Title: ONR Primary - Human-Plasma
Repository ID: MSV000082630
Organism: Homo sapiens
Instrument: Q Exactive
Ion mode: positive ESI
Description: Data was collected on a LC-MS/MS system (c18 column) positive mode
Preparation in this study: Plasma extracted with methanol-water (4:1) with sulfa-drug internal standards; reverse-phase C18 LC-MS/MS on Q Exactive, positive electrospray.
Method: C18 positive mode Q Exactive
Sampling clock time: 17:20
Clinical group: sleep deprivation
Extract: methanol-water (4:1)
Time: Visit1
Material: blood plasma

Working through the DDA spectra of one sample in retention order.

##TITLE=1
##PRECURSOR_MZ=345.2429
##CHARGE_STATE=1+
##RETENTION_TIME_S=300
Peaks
345.2431 39 [precursor]
327.2320 26 [C22H31O2+]
185.0960 26 [C13H13O+]
173.0963 29 [C12H13O+]
161.0595 30 [C10H9O2+]
159.0806 45 [C11H11O+]
157.0645 31 [C11H9O+]
151.0390 59 [C8H7O3+]
147.0804 67 [C10H11O+]
145.0648 72 [C10H9O+]
133.0648 100 [C9H9O+]
113.0962 35 [C7H13O+]
112.0994 25
107.0491 58 [C7H7O+]
95.0854 36 [C7H11+]
85.1014 49 [C6H13+]
69.0702 24 [C5H9+]
57.0703 57 [C4H9+]
//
Composition C22H33O3+; not identified further.

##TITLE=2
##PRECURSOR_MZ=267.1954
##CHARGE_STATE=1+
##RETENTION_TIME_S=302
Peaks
267.1955 100 [precursor]
239.2007 12 [C15H27O2+]
225.1861 7
220.9039 6
214.1232 6
147.1166 7 [C11H15+]
113.0621 4
109.1011 5 [C8H13+]
107.0856 8 [C8H11+]
97.1012 6 [C7H13+]
95.0855 7 [C7H11+]
91.0543 10 [C7H7+]
83.0856 5 [C6H11+]
81.0698 9 [C6H9+]
61.9336 4
57.0702 5 [C4H9+]
//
Composition C16H27O3+; not identified further.
Structure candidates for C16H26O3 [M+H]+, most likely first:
  0.29 Juvabione, COC(=O)C1=CCC(C(C)CC(=O)CC(C)C)CC1
  0.05 COC(=O)C1=CC2C(CC1)C(C)CCC2(O)C(C)C
  0.66 none of these

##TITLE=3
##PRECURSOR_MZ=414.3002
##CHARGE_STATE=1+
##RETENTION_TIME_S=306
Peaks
414.3008 100 [precursor]
339.2680 45 [C24H35O+]
321.2577 27 [C24H33+]
215.1794 26 [C16H23+]
211.1484 13 [C16H19+]
201.1645 14 [C15H21+]
159.1171 11 [C12H15+]
149.1321 13 [C11H17+]
147.1169 13 [C11H15+]
135.1165 27 [C10H15+]
133.1012 10 [C10H13+]
121.1012 29 [C9H13+]
109.1014 24 [C8H13+]
107.0856 26 [C8H11+]
105.0700 11 [C8H9+]
95.0856 24 [C7H11+]
80.9482 10
76.0396 56 [C2H6NO2+]
//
Glycoursodeoxycholic acid, C26H43NO5, [M+H-2H2O]+, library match (level 2). SMILES CC(CCC(=O)NCC(=O)O)C1CCC2C3C(O)CC4CC(O)CCC4(C)C3CCC12C Could also be glycodeoxycholic acid (CC(CCC(=O)NCC(=O)O)C1CCC2C3CCC4CC(O)CCC4(C)C3CC(O)C12C). Compound class: Lipids and lipid-like molecules > Steroids and steroid derivatives.

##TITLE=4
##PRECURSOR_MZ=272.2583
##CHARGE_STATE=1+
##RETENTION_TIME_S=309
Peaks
272.2585 56 [precursor]
255.2513 6
254.2478 100 [C16H32NO+]
192.9108 4
104.0708 4 [C4H10NO2+]
100.0756 19 [C5H10NO+]
86.0601 7 [C4H8NO+]
84.9595 5
58.0656 5 [C3H8N+]
//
Likely formula C16H33NO2 ([M+H]+, ion C16H34NO2+).
Structure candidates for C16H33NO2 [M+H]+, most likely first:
  0.11 CCCCCCCCCCCCN1CCOC(O)C1 (in silico)
  0.89 none of these

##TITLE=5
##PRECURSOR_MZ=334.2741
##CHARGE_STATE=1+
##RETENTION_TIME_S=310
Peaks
334.2739 100 [precursor]
317.2665 6
316.2632 41 [C21H34NO+]
288.2666 2
//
Composition C21H36NO2+; not identified further.

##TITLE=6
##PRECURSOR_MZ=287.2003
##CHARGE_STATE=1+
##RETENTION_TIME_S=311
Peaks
287.2003 40 [precursor]
245.1532 32 [C16H21O2+]
240.9096 7
231.1383 11 [C15H19O2+]
217.1223 48 [C14H17O2+]
205.1223 64 [C13H17O2+]
203.1063 7 [C13H15O2+]
191.1064 100 [C12H15O2+]
189.0909 8 [C12H13O2+]
175.0750 13 [C11H11O2+]
165.0909 46 [C10H13O2+]
163.0752 25 [C10H11O2+]
157.0646 5 [C11H9O+]
149.0597 28 [C9H9O2+]
109.1011 14 [C8H13+]
83.0856 7 [C6H11+]
69.0702 6 [C5H9+]
55.0547 6 [C4H7+]
//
Composition C19H27O2+; not identified further. Class: Prenol lipids.

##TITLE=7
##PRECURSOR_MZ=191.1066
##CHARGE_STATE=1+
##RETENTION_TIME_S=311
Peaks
191.1064 100 [precursor]
149.0598 69 [C9H9O2+]
131.0492 24 [C9H7O+]
118.0410 7
103.0540 7 [C8H7+]
//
Composition C12H15O2+; not identified further.

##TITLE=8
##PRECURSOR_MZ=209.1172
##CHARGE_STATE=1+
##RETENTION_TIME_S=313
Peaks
209.1172 100 [precursor]
163.1116 2 [C11H15O+]
153.0546 57 [C8H9O3+]
139.0389 37 [C7H7O3+]
135.0440 22 [C8H7O2+]
121.0284 4 [C7H5O2+]
84.9598 6
57.0704 10 [C4H9+]
//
Composition C12H17O3+; not identified further.

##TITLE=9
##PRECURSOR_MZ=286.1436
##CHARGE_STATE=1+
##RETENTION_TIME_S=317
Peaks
286.1433 58 [precursor]
202.0579 5
201.0545 100 [C12H9O3+ from *C(=O)C=CC=Cc1ccc2c(c1)OCO2]
171.0439 6 [C11H7O2+]
143.0492 6 [C10H7O+]
135.0439 18 [C8H7O2+]
112.0757 6 [C6H10NO+ from *C(=O)N1CCCCC1]
//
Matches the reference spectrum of Piperine. Formula C17H19NO3, ion [M+H]+, structure O=C(C=CC=Cc1ccc2c(c1)OCO2)N1CCCCC1. (Alkaloids and derivatives)

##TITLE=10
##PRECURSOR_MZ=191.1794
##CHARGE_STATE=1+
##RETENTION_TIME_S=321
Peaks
191.1792 47 [precursor]
168.9467 4
149.1321 9 [C11H17+]
135.1167 100 [C10H15+]
130.0427 5
121.1009 50 [C9H13+]
119.0864 6 [C9H11+]
117.1026 5
107.0853 20 [C8H11+]
95.0857 5 [C7H11+]
93.0698 6 [C7H9+]
83.0857 9 [C6H11+]
69.0700 5 [C5H9+]
67.0546 6 [C5H7+]
55.0546 4 [C4H7+]
//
Composition C14H23+; not identified further.

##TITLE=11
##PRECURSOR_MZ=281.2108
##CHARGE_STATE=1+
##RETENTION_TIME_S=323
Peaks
281.2106 100 [precursor]
253.2159 5 [C16H29O2+]
149.1328 5 [C11H17+]
135.1163 5 [C10H15+]
133.1012 6 [C10H13+]
121.1011 6 [C9H13+]
119.0857 5 [C9H11+]
109.1012 15 [C8H13+]
95.0854 34 [C7H11+]
93.0695 6 [C7H9+]
83.0856 16 [C6H11+]
82.9450 6
81.0699 30 [C6H9+]
79.0543 5 [C6H7+]
71.0855 7 [C5H11+]
69.0701 16 [C5H9+]
67.0545 14 [C5H7+]
57.0703 7 [C4H9+]
//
Composition C17H29O3+; not identified further.

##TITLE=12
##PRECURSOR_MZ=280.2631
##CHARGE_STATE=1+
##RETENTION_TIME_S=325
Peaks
280.2623 40 [precursor]
263.2367 43 [C18H31O+]
245.2263 47 [C18H29+]
147.1166 25 [C11H15+]
133.1011 27 [C10H13+]
123.1167 31 [C9H15+]
121.1012 37 [C9H13+]
119.0852 13 [C9H11+]
109.1010 61 [C8H13+]
97.1013 44 [C7H13+]
95.0854 100 [C7H11+]
83.0855 29 [C6H11+]
81.0700 63 [C6H9+]
71.0858 24 [C5H11+]
69.0702 55 [C5H9+]
67.0546 60 [C5H7+]
57.0703 29 [C4H9+]
55.0546 21 [C4H7+]
//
Composition C18H34NO+; not identified further. Class: Fatty Acyls.

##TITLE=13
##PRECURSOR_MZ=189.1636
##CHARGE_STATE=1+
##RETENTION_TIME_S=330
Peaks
189.1636 100 [precursor]
174.1049 3
161.1319 5 [C12H17+]
149.0227 22
148.9765 3
148.0867 12
147.1166 15 [C11H15+]
133.1009 25 [C10H13+]
121.1007 4 [C9H13+]
119.0853 15 [C9H11+]
109.1013 4 [C8H13+]
107.0856 21 [C8H11+]
105.0701 4 [C8H9+]
95.0854 20 [C7H11+]
93.0698 11 [C7H9+]
91.0543 4 [C7H7+]
81.0699 15 [C6H9+]
//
Composition C14H21+; not identified further.

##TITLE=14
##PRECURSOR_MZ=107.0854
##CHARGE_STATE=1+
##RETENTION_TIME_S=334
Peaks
107.0854 96 [precursor]
105.0698 48
91.0542 100 [C7H7+]
79.0543 18 [C6H7+]
65.0389 12 [C5H5+]
//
Composition C8H11+; not identified further.

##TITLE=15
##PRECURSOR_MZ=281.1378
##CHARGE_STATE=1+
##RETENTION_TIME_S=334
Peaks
147.0647 6 [C6H11O4+]
136.0838 5
135.0803 100 [C9H11O+]
129.0541 9 [C6H9O3+]
119.0856 8 [C9H11+]
111.0437 9 [C6H7O2+]
107.0855 63 [C8H11+]
99.0438 4 [C5H7O2+]
91.0389 11 [C3H7O3+]
85.0285 15 [C4H5O2+]
83.0492 16 [C5H7O+]
81.0335 6 [C5H5O+]
71.0493 4 [C4H7O+]
69.0338 39 [C4H5O+]
61.0288 15 [C2H5O2+]
57.0340 17 [C3H5O+]
55.0547 5 [C4H7+]
//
Composition C15H21O5+; not identified further.
Structure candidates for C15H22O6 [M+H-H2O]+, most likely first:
  0.27 Cc1ccc(C2OC(CO)C(O)C(C(O)CO)O2)cc1C
  0.09 Cc1ccc(C2OCC(O)C(C(O)C(O)CO)O2)cc1C
  0.07 Cc1ccc(C2OCC(O)C(C(O)C(O)CO)O2)c(C)c1
  0.57 none of these

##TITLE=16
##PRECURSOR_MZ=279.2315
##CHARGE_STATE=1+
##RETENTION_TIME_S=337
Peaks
279.2301 77 [precursor]
261.2192 48
243.2115 17 [C18H27+]
149.1327 22 [C11H17+]
135.1169 22 [C10H15+]
133.1014 22 [C10H13+]
123.1169 20 [C9H15+]
121.1012 38 [C9H13+]
109.1013 44 [C8H13+]
107.0854 31 [C8H11+]
97.0649 20 [C6H9O+]
95.0855 88 [C7H11+]
93.0699 31 [C7H9+]
81.0701 100 [C6H9+]
80.9480 18
71.0858 20 [C5H11+]
67.0546 70 [C5H7+]
57.0702 21 [C4H9+]
//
Composition C18H31O2+; not identified further. Class: Fatty Acyls.

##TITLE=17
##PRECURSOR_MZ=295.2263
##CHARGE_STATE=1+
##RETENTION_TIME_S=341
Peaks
295.2260 100 [precursor]
277.2152 62 [C18H29O2+]
149.1326 23 [C11H17+]
135.1167 32 [C10H15+]
133.1013 12 [C10H13+]
121.1011 34 [C9H13+]
109.1012 31 [C8H13+]
107.0854 26 [C8H11+]
97.1014 9 [C7H13+]
95.0854 54 [C7H11+]
93.0698 30 [C7H9+]
83.0856 14 [C6H11+]
81.0699 36 [C6H9+]
79.0544 11 [C6H7+]
71.0493 27 [C4H7O+]
69.0701 23 [C5H9+]
67.0546 24 [C5H7+]
57.0339 11 [C3H5O+]
//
Composition C18H31O3+; not identified further.

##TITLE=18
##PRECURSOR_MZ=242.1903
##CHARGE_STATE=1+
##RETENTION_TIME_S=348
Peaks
242.1904 100 [precursor]
214.1590 17 [C15H20N+]
203.0948 3
200.1435 15 [C14H18N+]
184.1134 4
172.1113 6 [C12H14N+]
153.1070 3
139.0321 3
//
Composition C17H24N+; not identified further.

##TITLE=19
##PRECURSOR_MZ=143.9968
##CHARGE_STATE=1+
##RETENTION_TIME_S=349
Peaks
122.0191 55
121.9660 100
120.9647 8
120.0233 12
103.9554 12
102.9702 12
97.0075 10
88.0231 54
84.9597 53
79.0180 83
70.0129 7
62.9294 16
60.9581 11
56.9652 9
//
Not annotated.

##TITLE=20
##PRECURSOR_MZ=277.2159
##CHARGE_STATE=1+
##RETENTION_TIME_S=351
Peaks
277.2158 48 [precursor]
145.1009 11 [C11H13+]
135.1171 9 [C10H15+]
133.1013 10 [C10H13+]
121.1011 20 [C9H13+]
109.1012 21 [C8H13+]
109.0647 7 [C7H9O+]
107.0860 17 [C8H11+]
105.0703 6 [C8H9+]
95.0854 26 [C7H11+]
95.0491 100 [C6H7O+]
93.0699 12 [C7H9+]
89.0599 6
82.1028 5
81.0699 30 [C6H9+]
79.0542 8 [C6H7+]
71.0858 7 [C5H11+]
67.0546 19 [C5H7+]
//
Composition C18H29O2+; not identified further.

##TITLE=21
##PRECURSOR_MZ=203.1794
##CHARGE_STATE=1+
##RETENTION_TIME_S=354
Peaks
203.1793 100 [precursor]
161.1325 8 [C12H17+]
147.1166 29 [C11H15+]
135.1164 18 [C10H15+]
133.1006 7 [C10H13+]
132.8347 5
121.1008 35 [C9H13+]
119.0854 9 [C9H11+]
111.9682 9
109.1012 9 [C8H13+]
107.0853 17 [C8H11+]
105.0700 6 [C8H9+]
95.0854 19 [C7H11+]
93.0700 4 [C7H9+]
83.0857 6 [C6H11+]
81.0699 5 [C6H9+]
54.9483 4
//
Composition C15H23+; not identified further.

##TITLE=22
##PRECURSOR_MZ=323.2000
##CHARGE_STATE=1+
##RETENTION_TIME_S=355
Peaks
243.1109 6
218.2689 7
217.2388 7
173.1330 42 [C13H17+]
163.0748 14 [C10H11O2+]
156.8892 7
132.0882 7
131.0851 100 [C10H11+]
107.0853 7 [C8H11+]
105.0697 25 [C8H9+]
95.0854 7 [C7H11+]
81.0699 9 [C6H9+]
60.0269 5
//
Composition C22H27O2+; not identified further.

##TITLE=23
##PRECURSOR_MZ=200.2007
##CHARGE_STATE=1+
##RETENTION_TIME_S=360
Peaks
200.2007 100 [precursor]
196.2031 2
158.1532 3 [C9H20NO+]
155.9744 2
138.9310 2
135.9703 3
117.9598 16
116.1062 2 [C6H14NO+]
102.0916 12 [C5H12NO+]
100.0758 3 [C5H10NO+]
88.0757 19 [C4H10NO+]
84.0058 2
83.0855 2 [C6H11+]
76.9280 3
74.0966 20 [C4H12N+]
74.0603 2 [C3H8NO+]
71.0858 2 [C5H11+]
57.0703 10 [C4H9+]
//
Likely formula C12H25NO ([M+H]+, ion C12H26NO+). Class: Fatty Acyls.
Structure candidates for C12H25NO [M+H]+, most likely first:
  0.09 N,N-diethyloctanamide, CCCCCCCC(=O)N(CC)CC
  0.07 Dodecanamide, CCCCCCCCCCCC(N)=O
  0.84 none of these

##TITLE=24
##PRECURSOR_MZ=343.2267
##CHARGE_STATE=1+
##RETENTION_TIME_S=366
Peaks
343.2264 33 [precursor]
325.2153 28 [C22H29O2+]
299.0475 6
227.9474 6
191.0701 26 [C11H11O3+]
173.0973 7
152.0418 6
151.0390 69 [C8H7O3+]
147.0806 7 [C10H11O+]
133.0643 8 [C9H9O+]
123.1166 21 [C9H15+]
109.1011 49 [C8H13+]
107.0855 8 [C8H11+]
105.0695 7 [C8H9+]
95.0854 100 [C7H11+]
93.0697 7 [C7H9+]
81.0700 68 [C6H9+]
67.0545 33 [C5H7+]
//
Composition C22H31O3+; not identified further.

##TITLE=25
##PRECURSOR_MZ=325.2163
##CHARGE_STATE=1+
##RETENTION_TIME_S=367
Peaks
325.2144 100 [precursor]
307.2039 22
161.1324 23 [C12H17+]
147.1168 25 [C11H15+]
147.0802 61 [C10H11O+]
145.0650 25 [C10H9O+]
135.1167 28 [C10H15+]
133.0645 62 [C9H9O+]
121.1008 57 [C9H13+]
121.0646 23 [C8H9O+]
107.0852 28 [C8H11+]
107.0490 26 [C7H7O+]
105.0697 25 [C8H9+]
95.0853 24 [C7H11+]
93.0696 43 [C7H9+]
91.0541 22 [C7H7+]
81.0700 33 [C6H9+]
79.0544 33 [C6H7+]
//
Composition C22H29O2+; not identified further. Possibly an in-source product of 24.

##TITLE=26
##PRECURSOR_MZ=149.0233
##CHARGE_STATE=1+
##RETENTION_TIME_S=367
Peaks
149.0233 100 [precursor]
144.0391 1
122.0318 2
121.1011 4
121.0283 26 [C7H5O2+]
111.0445 2
110.0836 1
107.0854 6
107.0604 2
105.0334 2 [C7H5O+]
93.0700 7
93.0336 2 [C6H5O+]
91.0543 1
81.0702 5
67.0546 2
65.0390 7 [C5H5+]
//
Composition C8H5O3+; not identified further.

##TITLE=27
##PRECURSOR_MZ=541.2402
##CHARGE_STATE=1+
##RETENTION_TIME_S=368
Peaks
541.2372 10 [precursor]
365.2085 100 [C22H30NaO3+]
347.1997 9 [C24H27O2+]
199.0213 24 [C6H8NaO6+]
//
Likely formula C28H38O9 ([M+Na]+, ion C28H38NaO9+).

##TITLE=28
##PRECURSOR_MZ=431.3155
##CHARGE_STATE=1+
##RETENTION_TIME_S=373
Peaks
431.3156 30 [precursor]
413.3055 29 [C27H41O3+]
396.2983 22
395.2941 91 [C27H39O2+]
377.2826 21 [C27H37O+]
367.2985 21 [C26H39O+]
269.1895 22 [C19H25O+]
177.1276 57 [C12H17O+]
159.1167 22 [C12H15+]
149.0961 12 [C10H13O+]
133.1011 21 [C10H13+]
121.0649 12
109.1012 37 [C8H13+]
109.0641 18
107.0856 23 [C8H11+]
97.0648 100 [C6H9O+]
95.0854 39 [C7H11+]
81.0702 25 [C6H9+]
//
[M+H]+ of C27H42O4; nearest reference CC(CCCC(C)C1CCC2C3C(O)CC4=CC(=O)CCC4(C)C3CCC12C)C(=O)O, or a close isomer. The spectrum does not separate it from CC(CCCC(C)C1CCC2C3C(O)C=C4CC(=O)CCC4(C)C3CCC12C)C(=O)O. Class: Lipids and lipid-like molecules / Steroids and steroid derivatives.

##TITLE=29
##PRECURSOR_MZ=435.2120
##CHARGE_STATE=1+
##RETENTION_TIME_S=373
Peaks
359.8958 6
342.9837 6
330.6812 7
321.1432 100 [C12H27NaO6P+]
221.0551 6 [C6H15NaO5P+]
146.9819 30 [C2H5NaO4P+]
127.1538 6
115.0754 23 [C6H11O2+]
91.0954 6
80.9481 6
//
Likely formula C18H37O8P ([M+Na]+, ion C18H37NaO8P+). Class: Organic phosphoric acids and derivatives.
Structure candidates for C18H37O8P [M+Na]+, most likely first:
  0.11 bis(2-butoxyethyl) 2-(4-oxobutoxy)ethyl phosphate, CCCCOCCOP(=O)(OCCOCCCC)OCCOCCCC=O
  0.08 CCCCOCCOP(=O)(OCCOCCCC)OCCOC(=O)CCC (in silico)
  0.03 CCCCOCCOP(=O)(OCCOCCCC)OCCOC(=O)C(C)C (in silico)
  0.78 none of these
